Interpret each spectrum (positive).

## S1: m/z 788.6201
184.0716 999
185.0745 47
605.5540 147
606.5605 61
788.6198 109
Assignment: Assigned ions: 605.5540 C39H73O4+, 184.0716 C5H15NO4P+. Level 3: PC 36:1 | C44H86NO8P | [M+H]+. Sum composition; the individual chains are not resolved. It comes off at 522 s.

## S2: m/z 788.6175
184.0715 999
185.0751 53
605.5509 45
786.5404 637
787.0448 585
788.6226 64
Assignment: PC 36:1, C44H86NO8P, [M+H]+; phosphatidylcholine by its class-specific fragments. It comes off at 577 s.

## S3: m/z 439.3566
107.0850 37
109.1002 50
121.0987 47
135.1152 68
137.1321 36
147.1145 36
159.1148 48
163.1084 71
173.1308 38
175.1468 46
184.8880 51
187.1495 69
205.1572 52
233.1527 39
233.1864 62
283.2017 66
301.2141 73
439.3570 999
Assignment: Assigned ions: 301.2141 C20H29O2+, 205.1572 C14H21O+, 187.1495 C14H19+, 175.1468 C13H19+, 135.1152 C10H15+, 109.1002 C8H13+. Ion formula C30H47O2+; adduct and structure open. Estimated probability 0.97. It comes off at 548 s.

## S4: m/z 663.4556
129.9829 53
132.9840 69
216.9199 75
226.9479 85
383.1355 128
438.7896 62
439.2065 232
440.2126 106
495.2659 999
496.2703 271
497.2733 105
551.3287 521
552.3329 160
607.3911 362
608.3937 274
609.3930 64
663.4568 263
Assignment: Assigned ions: 607.3911 C38H56O4P+, 551.3287 C34H48O4P+, 495.2659 C30H40O4P+, 439.2065 C26H32O4P+. C42H63O4P, seen as [M+H]+. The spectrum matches Tris(2,4-di-tert-butylphenyl)phosphate, CC(C)(C)c1ccc(OP(=O)(Oc2ccc(C(C)(C)C)cc2C(C)(C)C)Oc2ccc(C(C)(C)C)cc2C(C)(C)C)c(C(C)(C)C)c1 (MSI level 2). It comes off at 689 s.

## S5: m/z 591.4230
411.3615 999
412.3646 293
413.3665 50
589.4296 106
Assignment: Ion C35H59O7+, likely [M+H]+ of C35H58O7; structure open. Estimated probability 0.95. It comes off at 479 s.
Chance of each structure for C35H58O7 [M+H]+: CCC(CCC(C)C1CCC2C3C(=O)C=C4CC(OC5OC(CO)C(O)C(O)C5O)CCC4(C)C3CCC12C)C(C)C (0.47); other (0.53)

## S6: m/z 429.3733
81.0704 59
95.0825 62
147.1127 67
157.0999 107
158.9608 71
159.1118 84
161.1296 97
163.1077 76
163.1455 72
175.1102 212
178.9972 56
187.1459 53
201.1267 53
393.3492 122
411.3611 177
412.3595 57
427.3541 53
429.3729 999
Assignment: Fragments: 411.3611 C29H47O+, 175.1102 C12H15O+. Ion formula C29H49O2+; adduct and structure open. Estimated probability 0.94. It comes off at 566 s.

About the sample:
Sample origin: Homo sapiens
Mass spectrometer: maXis
Preparation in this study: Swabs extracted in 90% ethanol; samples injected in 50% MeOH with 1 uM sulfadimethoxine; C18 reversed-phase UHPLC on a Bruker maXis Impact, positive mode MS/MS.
This injection: material: vaginal swab; method: C18 RP-UHPLC, positive, Bruker maXis Impact; clinical group: pregnant; treatment: before probiotic supplement
Title: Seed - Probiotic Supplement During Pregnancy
Tags: vaginal swabs, rectal swabs, urine, probiotic, pregnant
